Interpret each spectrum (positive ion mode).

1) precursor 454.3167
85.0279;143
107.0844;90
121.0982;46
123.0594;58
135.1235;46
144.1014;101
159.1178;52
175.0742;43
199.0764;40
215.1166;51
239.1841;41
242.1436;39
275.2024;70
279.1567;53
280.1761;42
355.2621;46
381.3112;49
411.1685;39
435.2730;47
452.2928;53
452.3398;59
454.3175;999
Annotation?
Lipid: CAR 18:3;O2 (C25H43NO6, [M+H]+). Retention time: 5.7 min.
Peak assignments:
  454.3175 = C25H44NO6+ precursor
  355.2621 = C24H35O2+
  280.1761 = C12H26NO6+
  275.2024 = C18H27O2+
  199.0764 = C13H11O2+
  159.1178 = C12H15+
  144.1014 = C7H14NO2+
  85.0279 = C4H5O2+

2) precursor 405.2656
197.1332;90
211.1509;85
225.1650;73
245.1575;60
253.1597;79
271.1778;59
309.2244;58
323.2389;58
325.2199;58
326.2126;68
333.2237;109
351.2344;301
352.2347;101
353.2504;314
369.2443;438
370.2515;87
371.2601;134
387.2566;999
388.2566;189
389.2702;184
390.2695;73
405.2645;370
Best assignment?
Ion formula C24H37O5+; adduct and structure open. Retention time: 5.0 min.
Peak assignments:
  405.2645 = C24H37O5+ precursor
  387.2566 = C24H35O4+
  369.2443 = C24H33O3+
  351.2344 = C24H31O2+
  333.2237 = C24H29O+
  325.2199 = C22H29O2+
  323.2389 = C23H31O+
  309.2244 = C22H29O+
  245.1575 = C16H21O2+
  225.1650 = C17H21+
  211.1509 = C16H19+
  197.1332 = C15H17+

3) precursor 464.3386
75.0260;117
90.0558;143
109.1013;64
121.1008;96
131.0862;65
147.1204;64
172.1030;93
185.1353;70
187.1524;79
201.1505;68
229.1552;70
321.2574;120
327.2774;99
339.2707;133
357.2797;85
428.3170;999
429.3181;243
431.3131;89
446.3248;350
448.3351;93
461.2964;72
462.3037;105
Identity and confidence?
Ion formula C27H46NO5+; adduct and structure open. Retention time: 6.2 min.
Peak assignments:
  446.3248 = C27H44NO4+
  428.3170 = C27H42NO3+
  357.2797 = C24H37O2+
  339.2707 = C24H35O+
  321.2574 = C24H33+
  201.1505 = C11H21O3+
  185.1353 = C14H17+
  131.0862 = C10H11+
  121.1008 = C9H13+
  109.1013 = C8H13+
  90.0558 = C3H8NO2+

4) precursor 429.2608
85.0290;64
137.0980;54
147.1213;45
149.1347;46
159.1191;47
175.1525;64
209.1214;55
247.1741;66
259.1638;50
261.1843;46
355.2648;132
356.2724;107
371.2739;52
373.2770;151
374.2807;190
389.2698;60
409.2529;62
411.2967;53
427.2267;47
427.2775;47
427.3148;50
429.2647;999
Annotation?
Ion formula C24H38NaO5+; adduct and structure open. Another ion of the same compound would help confirm this. Retention time: 5.6 min.
Peak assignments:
  429.2647 = C24H38NaO5+ precursor
  159.1191 = C12H15+
  149.1347 = C11H17+
  137.0980 = C9H13O+
  85.0290 = C4H5O2+

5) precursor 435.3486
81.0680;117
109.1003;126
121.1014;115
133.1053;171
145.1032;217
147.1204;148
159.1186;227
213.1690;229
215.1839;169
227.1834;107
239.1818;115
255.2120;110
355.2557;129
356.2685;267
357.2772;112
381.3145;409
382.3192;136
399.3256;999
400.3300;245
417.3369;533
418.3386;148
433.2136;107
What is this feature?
Ion formula C27H47O4+; adduct and structure open. Retention time: 5.0 min.
Peak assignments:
  417.3369 = C27H45O3+
  399.3256 = C27H43O2+
  381.3145 = C27H41O+
  357.2772 = C24H37O2+
  239.1818 = C18H23+
  227.1834 = C17H23+
  159.1186 = C12H15+
  145.1032 = C11H13+
  121.1014 = C9H13+
  109.1003 = C8H13+

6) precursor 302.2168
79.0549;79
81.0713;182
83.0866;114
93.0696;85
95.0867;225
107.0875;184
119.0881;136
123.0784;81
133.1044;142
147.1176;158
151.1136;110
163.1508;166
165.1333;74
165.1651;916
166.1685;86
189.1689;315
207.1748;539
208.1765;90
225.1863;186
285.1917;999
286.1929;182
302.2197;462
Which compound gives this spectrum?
Ion formula C16H32NO2S+; adduct and structure open. Retention time: 5.9 min.
Peak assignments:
  302.2197 = C16H32NO2S+ precursor
  285.1917 = C16H29O2S+
  225.1863 = C14H25O2+
  207.1748 = C14H23O+
  189.1689 = C11H25S+
  165.1651 = C12H21+
  163.1508 = C12H19+
  151.1136 = C10H15O+
  147.1176 = C11H15+
  133.1044 = C7H17S+
  107.0875 = C8H11+
  95.0867 = C7H11+
  93.0696 = C7H9+
  83.0866 = C6H11+
  81.0713 = C6H9+
  79.0549 = C6H7+

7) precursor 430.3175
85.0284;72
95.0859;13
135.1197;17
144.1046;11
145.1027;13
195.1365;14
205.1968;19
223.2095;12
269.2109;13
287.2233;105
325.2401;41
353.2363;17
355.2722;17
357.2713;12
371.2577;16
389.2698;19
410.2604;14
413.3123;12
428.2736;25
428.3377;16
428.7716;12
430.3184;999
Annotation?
Level 3: CAR 16:1;O2 | C23H43NO6 | [M+H]+. Only the carbons, unsaturation and extra oxygens of the chain are known. Retention time: 5.6 min.
Peak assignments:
  430.3184 = C23H44NO6+ precursor
  353.2363 = C20H33O5+
  325.2401 = C19H33O4+
  287.2233 = C16H31O4+
  269.2109 = C16H29O3+
  223.2095 = C15H27O+
  205.1968 = C15H25+
  145.1027 = C11H13+
  144.1046 = C7H14NO2+
  135.1197 = C10H15+
  95.0859 = C7H11+
  85.0284 = C4H5O2+

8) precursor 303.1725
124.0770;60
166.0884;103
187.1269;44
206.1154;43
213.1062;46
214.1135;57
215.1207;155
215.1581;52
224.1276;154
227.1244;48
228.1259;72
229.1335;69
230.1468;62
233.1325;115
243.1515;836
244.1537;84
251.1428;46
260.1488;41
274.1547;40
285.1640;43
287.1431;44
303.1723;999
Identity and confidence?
Likely formula C17H22N2O3 ([M+H]+, ion C17H23N2O3+). Retention time: 5.1 min.
Candidates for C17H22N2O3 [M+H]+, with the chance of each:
  CCC1=C(C)C(=O)NC1=Cc1[nH]c(C)c(CCC(=O)O)c1C (0.15)
  CCC1=C(CC)C(=Cc2[nH]cc(CCC(=O)O)c2C)NC1=O (0.05)
  CCC1=C(C)C(=O)NC1=Cc1cc(C)c(CCCC(=O)O)[nH]1 (0.03)
  other (0.77)
Peak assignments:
  287.1431 = C16H19N2O3+
  285.1640 = C17H21N2O2+
  251.1428 = C13H19N2O3+
  243.1515 = C15H19N2O+
  233.1325 = C13H17N2O2+
  229.1335 = C14H17N2O+
  224.1276 = C12H18NO3+
  215.1581 = C14H19N2+
  215.1207 = C13H15N2O+
  213.1062 = C13H13N2O+
  166.0884 = C9H12NO2+
  124.0770 = C7H10NO+

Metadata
Organism or sample type: Mus musculus
Instrument: maXis
Preparation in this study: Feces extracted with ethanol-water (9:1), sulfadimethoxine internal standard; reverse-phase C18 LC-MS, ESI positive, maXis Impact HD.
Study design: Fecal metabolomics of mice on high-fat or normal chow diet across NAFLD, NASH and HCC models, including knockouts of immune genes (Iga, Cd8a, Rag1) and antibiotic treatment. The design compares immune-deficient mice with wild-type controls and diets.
Health: NASH, HCC, CD8KO
Method: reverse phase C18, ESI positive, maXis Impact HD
Time: 11 months
Strain: C57Bl/6
Antibiotics: none
Genotype: Cd8a knockout
Extract: ethanol-water (9:1)
Material: feces
Treatment: high-fat diet
Data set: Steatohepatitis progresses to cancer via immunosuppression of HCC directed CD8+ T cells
